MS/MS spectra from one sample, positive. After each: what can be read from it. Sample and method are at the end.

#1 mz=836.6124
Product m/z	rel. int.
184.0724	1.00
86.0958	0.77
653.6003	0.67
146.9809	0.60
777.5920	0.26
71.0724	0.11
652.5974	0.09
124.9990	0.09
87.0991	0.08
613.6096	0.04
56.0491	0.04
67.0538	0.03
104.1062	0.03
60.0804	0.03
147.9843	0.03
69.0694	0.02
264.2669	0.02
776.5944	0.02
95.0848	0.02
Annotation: Lipid PC 40:5 (C48H86NO8P, [M+H]+); chains and positions are not fixed. Eluted at 15.9 min.
Peaks:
  653.6003: C41H81O5+
  652.5974: C44H78NO2+
  613.6096: C39H81O4+
  184.0724: C5H15NO4P+
  124.9990: C2H6O4P+
  86.0958: C5H12N+

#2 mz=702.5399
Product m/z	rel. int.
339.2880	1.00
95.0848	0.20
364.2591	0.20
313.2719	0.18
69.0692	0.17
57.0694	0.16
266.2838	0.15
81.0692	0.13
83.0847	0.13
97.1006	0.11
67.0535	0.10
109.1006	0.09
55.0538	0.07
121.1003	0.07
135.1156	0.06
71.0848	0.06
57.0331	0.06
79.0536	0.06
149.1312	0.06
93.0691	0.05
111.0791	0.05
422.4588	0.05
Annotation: Ion formula C39H77NO7P+; adduct and structure open. Eluted at 15.8 min.
Peaks:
  339.2880: C21H39O3+
  313.2719: C19H37O3+
  149.1312: C11H17+
  135.1156: C10H15+
  121.1003: C9H13+
  111.0791: C7H11O+
  109.1006: C8H13+
  97.1006: C7H13+
  95.0848: C7H11+
  93.0691: C7H9+
  83.0847: C6H11+
  81.0692: C6H9+
  79.0536: C6H7+
  71.0848: C5H11+
  69.0692: C5H9+
  67.0535: C5H7+
  57.0694: C4H9+
  57.0331: C3H5O+
  55.0538: C4H7+

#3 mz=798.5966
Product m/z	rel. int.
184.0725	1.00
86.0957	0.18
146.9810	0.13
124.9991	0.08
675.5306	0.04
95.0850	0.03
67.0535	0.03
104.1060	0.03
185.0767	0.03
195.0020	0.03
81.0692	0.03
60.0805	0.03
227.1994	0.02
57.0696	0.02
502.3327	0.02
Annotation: Tentative composition C45H85NO8P+. Eluted at 15.5 min.
Peaks:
  184.0725: C5H15NO4P+
  124.9991: C2H6O4P+
  86.0957: C5H12N+

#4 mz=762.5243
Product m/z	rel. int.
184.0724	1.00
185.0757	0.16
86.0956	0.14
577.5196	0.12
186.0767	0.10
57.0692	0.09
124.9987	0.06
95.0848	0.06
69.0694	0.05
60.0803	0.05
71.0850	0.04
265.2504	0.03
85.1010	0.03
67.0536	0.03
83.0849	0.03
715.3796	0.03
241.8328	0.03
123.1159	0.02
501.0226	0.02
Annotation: Likely formula C40H76NO10P ([M+H]+, ion C40H77NO10P+). Eluted at 16.3 min.
Peaks:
  184.0724: C5H15NO4P+
  124.9987: C2H6O4P+
  95.0848: C7H11+
  86.0956: C5H12N+
  69.0694: C5H9+
  60.0803: C3H10N+
  57.0692: C4H9+

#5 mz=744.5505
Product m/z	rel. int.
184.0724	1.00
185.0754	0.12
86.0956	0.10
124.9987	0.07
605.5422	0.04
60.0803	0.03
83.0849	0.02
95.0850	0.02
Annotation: Ion formula C41H79NO8P+; adduct and structure open. Eluted at 15.1 min.
Peaks:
  184.0724: C5H15NO4P+
  124.9987: C2H6O4P+
  86.0956: C5H12N+

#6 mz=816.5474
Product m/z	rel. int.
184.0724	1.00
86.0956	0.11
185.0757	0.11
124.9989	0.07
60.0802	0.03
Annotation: Ion formula C45H80NNaO8P+; adduct and structure open. Another ion of the same compound would help confirm this. Eluted at 16.3 min.
Peaks:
  86.0956: C5H12N+

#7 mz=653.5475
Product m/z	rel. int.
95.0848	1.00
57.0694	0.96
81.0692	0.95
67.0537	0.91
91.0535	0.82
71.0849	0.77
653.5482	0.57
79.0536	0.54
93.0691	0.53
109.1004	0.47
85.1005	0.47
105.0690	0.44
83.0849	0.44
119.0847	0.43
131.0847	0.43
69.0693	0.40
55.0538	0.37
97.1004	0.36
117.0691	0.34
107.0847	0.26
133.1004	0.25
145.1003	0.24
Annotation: Ion formula C43H73O4+; adduct and structure open. Eluted at 15.6 min.
Peaks:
  653.5482: C43H73O4+ (precursor)
  145.1003: C11H13+
  133.1004: C10H13+
  131.0847: C10H11+
  119.0847: C9H11+
  117.0691: C9H9+
  109.1004: C8H13+
  107.0847: C8H11+
  105.0690: C8H9+
  97.1004: C7H13+
  95.0848: C7H11+
  93.0691: C7H9+
  91.0535: C7H7+
  85.1005: C6H13+
  83.0849: C6H11+
  81.0692: C6H9+
  79.0536: C6H7+
  71.0849: C5H11+
  69.0693: C5H9+
  67.0537: C5H7+
  57.0694: C4H9+
  55.0538: C4H7+

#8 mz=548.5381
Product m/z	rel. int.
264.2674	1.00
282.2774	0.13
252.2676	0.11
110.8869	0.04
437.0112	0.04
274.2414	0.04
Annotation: [M+H-H2O]+ of Cer 18:1;O2/18:0, C36H71NO3 (rule-based lipid annotation). Eluted at 15.4 min.
Peaks:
  282.2774: C18H36NO+
  264.2674: C18H34N+
  252.2676: C17H34N+

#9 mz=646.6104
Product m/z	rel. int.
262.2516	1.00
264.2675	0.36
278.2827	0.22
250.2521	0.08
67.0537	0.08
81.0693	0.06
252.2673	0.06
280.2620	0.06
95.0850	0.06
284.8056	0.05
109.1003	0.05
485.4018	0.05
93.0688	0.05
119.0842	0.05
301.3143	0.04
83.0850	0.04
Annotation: Likely formula C42H79NO3 ([M+H]+, ion C42H80NO3+). Eluted at 15.7 min.
Peaks:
  280.2620: C18H34NO+
  278.2827: C19H36N+
  264.2675: C18H34N+
  262.2516: C18H32N+
  252.2673: C17H34N+
  250.2521: C17H32N+
  119.0842: C9H11+
  109.1003: C8H13+
  95.0850: C7H11+
  93.0688: C7H9+
  81.0693: C6H9+
  67.0537: C5H7+

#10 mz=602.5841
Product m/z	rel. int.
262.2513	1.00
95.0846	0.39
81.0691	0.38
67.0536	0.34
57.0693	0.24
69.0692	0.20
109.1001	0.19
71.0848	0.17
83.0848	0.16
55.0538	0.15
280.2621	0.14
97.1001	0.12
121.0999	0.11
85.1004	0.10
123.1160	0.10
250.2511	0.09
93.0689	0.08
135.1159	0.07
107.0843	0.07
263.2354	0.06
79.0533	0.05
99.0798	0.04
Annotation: Likely formula C40H77NO3 ([M+H-H2O]+, ion C40H76NO2+). Eluted at 15.3 min.
Peaks:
  280.2621: C18H34NO+
  263.2354: C18H31O+
  262.2513: C18H32N+
  250.2511: C17H32N+
  135.1159: C10H15+
  123.1160: C9H15+
  121.0999: C9H13+
  109.1001: C8H13+
  107.0843: C8H11+
  97.1001: C7H13+
  95.0846: C7H11+
  93.0689: C7H9+
  85.1004: C6H13+
  83.0848: C6H11+
  81.0691: C6H9+
  79.0533: C6H7+
  71.0848: C5H11+
  69.0692: C5H9+
  67.0536: C5H7+
  57.0693: C4H9+
  55.0538: C4H7+

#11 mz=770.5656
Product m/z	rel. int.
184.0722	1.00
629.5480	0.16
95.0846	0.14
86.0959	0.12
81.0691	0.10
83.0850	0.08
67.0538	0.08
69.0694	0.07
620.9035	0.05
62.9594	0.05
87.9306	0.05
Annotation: Ion formula C43H81NO8P+; adduct and structure open. Eluted at 15.8 min.
Peaks:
  629.5480: C41H73O4+
  184.0722: C5H15NO4P+
  95.0846: C7H11+
  86.0959: C5H12N+
  83.0850: C6H11+
  81.0691: C6H9+
  69.0694: C5H9+
  67.0538: C5H7+

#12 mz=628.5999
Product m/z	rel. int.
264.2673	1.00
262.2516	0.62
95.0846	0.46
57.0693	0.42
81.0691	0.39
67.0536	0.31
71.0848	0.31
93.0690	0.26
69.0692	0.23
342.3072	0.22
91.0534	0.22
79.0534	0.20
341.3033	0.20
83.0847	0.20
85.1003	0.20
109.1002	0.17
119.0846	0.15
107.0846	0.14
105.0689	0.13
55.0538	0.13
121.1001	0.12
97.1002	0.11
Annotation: Level 3: Cer 42:3;O2 | C42H79NO3 | [M+H-H2O]+. Eluted at 16.0 min.
Peaks:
  264.2673: C18H34N+
  262.2516: C18H32N+
  121.1001: C9H13+
  119.0846: C9H11+
  109.1002: C8H13+
  107.0846: C8H11+
  105.0689: C8H9+
  97.1002: C7H13+
  95.0846: C7H11+
  93.0690: C7H9+
  91.0534: C7H7+
  85.1003: C6H13+
  83.0847: C6H11+
  81.0691: C6H9+
  79.0534: C6H7+
  71.0848: C5H11+
  69.0692: C5H9+
  67.0536: C5H7+
  57.0693: C4H9+
  55.0538: C4H7+

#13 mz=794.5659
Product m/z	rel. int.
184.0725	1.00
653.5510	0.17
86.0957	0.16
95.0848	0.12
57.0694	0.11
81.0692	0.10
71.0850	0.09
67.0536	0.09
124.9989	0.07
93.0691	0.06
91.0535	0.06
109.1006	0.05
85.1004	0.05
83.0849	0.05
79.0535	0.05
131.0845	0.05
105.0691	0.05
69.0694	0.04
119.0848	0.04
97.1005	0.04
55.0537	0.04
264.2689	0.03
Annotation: Ion formula C45H81NO8P+; adduct and structure open. Eluted at 15.6 min.
Peaks:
  184.0725: C5H15NO4P+
  131.0845: C10H11+
  124.9989: C2H6O4P+
  119.0848: C9H11+
  109.1006: C8H13+
  105.0691: C8H9+
  97.1005: C7H13+
  95.0848: C7H11+
  93.0691: C7H9+
  91.0535: C7H7+
  86.0957: C5H12N+
  85.1004: C6H13+
  83.0849: C6H11+
  81.0692: C6H9+
  79.0535: C6H7+
  71.0850: C5H11+
  69.0694: C5H9+
  67.0536: C5H7+
  57.0694: C4H9+

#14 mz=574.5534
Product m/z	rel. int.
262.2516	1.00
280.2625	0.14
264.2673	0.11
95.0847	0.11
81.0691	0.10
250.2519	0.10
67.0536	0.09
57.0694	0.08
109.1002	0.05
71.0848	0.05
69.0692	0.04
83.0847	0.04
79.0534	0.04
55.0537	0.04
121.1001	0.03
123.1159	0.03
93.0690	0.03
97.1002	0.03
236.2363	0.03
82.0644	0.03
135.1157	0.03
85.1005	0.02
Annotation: Likely formula C38H73NO3 ([M+H-H2O]+, ion C38H72NO2+). Eluted at 16.1 min.
Peaks:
  280.2625: C18H34NO+
  264.2673: C18H34N+
  262.2516: C18H32N+
  250.2519: C17H32N+
  109.1002: C8H13+
  95.0847: C7H11+
  83.0847: C6H11+
  81.0691: C6H9+
  71.0848: C5H11+
  69.0692: C5H9+
  67.0536: C5H7+
  57.0694: C4H9+

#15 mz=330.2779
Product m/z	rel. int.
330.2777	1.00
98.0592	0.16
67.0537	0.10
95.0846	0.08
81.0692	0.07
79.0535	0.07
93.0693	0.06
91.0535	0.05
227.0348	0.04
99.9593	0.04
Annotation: Ion formula C22H36NO+; adduct and structure open. Eluted at 15.2 min.
Peaks:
  330.2777: C22H36NO+ (precursor)
  98.0592: C5H8NO+
  95.0846: C7H11+
  93.0693: C7H9+
  91.0535: C7H7+
  81.0692: C6H9+
  79.0535: C6H7+
  67.0537: C5H7+

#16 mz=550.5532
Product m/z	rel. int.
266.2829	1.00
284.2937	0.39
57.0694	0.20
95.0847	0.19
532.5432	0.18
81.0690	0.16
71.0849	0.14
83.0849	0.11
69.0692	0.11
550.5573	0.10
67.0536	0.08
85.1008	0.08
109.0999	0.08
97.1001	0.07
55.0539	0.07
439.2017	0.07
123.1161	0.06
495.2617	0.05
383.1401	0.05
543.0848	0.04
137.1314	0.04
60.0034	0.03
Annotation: Ion formula C36H72NO2+; adduct and structure open. Eluted at 16.3 min.
Peaks:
  550.5573: C36H72NO2+ (precursor)
  532.5432: C36H70NO+ (loss of H2O)
  284.2937: C18H38NO+
  266.2829: C18H36N+
  123.1161: C9H15+
  109.0999: C8H13+
  97.1001: C7H13+
  95.0847: C7H11+
  85.1008: C6H13+
  83.0849: C6H11+
  81.0690: C6H9+
  71.0849: C5H11+
  69.0692: C5H9+
  67.0536: C5H7+
  57.0694: C4H9+
  55.0539: C4H7+

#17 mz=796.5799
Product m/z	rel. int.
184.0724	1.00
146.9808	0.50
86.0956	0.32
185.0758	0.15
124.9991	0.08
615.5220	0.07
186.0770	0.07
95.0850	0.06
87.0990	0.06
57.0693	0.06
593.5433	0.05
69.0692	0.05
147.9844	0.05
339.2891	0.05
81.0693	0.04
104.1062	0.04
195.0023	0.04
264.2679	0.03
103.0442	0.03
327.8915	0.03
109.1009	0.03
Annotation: Tentative composition C45H83NO8P+. Eluted at 15.8 min.
Peaks:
  593.5433: C38H73O4+
  184.0724: C5H15NO4P+
  124.9991: C2H6O4P+
  104.1062: C5H14NO+
  95.0850: C7H11+
  86.0956: C5H12N+
  81.0693: C6H9+
  69.0692: C5H9+
  57.0693: C4H9+

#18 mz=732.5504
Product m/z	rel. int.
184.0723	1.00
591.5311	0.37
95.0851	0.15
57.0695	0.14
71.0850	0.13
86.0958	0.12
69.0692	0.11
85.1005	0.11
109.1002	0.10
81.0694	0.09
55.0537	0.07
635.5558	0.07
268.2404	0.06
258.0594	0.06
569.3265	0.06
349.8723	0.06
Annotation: Ion formula C40H79NO8P+; adduct and structure open. Eluted at 15.8 min.
Peaks:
  635.5558: C40H75O5+ (loss of H4NO3P)
  591.5311: C38H71O4+
  184.0723: C5H15NO4P+
  109.1002: C8H13+
  95.0851: C7H11+
  86.0958: C5H12N+
  85.1005: C6H13+
  81.0694: C6H9+
  71.0850: C5H11+
  69.0692: C5H9+
  57.0695: C4H9+
  55.0537: C4H7+

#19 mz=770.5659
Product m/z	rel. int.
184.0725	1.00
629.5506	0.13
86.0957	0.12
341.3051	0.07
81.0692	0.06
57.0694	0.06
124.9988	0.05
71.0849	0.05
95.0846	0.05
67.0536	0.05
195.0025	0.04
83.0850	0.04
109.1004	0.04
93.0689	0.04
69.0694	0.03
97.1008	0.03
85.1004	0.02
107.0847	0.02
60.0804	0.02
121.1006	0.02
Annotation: Ion formula C43H81NO8P+; adduct and structure open. Eluted at 16.4 min.
Peaks:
  184.0725: C5H15NO4P+
  124.9988: C2H6O4P+
  109.1004: C8H13+
  95.0846: C7H11+
  93.0689: C7H9+
  86.0957: C5H12N+
  83.0850: C6H11+
  81.0692: C6H9+
  71.0849: C5H11+
  67.0536: C5H7+
  57.0694: C4H9+

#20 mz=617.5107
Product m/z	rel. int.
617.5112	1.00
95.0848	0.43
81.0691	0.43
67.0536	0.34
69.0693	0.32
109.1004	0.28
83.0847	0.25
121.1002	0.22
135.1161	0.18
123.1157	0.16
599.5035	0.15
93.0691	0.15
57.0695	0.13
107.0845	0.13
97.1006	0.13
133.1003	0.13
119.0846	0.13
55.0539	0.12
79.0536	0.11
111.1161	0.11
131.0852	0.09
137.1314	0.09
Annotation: Tentative composition C39H69O5+. Eluted at 16.1 min.
Peaks:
  617.5112: C39H69O5+ (precursor)
  137.1314: C10H17+
  135.1161: C10H15+
  133.1003: C10H13+
  131.0852: C10H11+
  123.1157: C9H15+
  121.1002: C9H13+
  119.0846: C9H11+
  111.1161: C8H15+
  109.1004: C8H13+
  107.0845: C8H11+
  97.1006: C7H13+
  95.0848: C7H11+
  93.0691: C7H9+
  83.0847: C6H11+
  81.0691: C6H9+
  79.0536: C6H7+
  69.0693: C5H9+
  67.0536: C5H7+
  57.0695: C4H9+
  55.0539: C4H7+

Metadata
Acquired on: Orbitrap Fusion Lumos
Study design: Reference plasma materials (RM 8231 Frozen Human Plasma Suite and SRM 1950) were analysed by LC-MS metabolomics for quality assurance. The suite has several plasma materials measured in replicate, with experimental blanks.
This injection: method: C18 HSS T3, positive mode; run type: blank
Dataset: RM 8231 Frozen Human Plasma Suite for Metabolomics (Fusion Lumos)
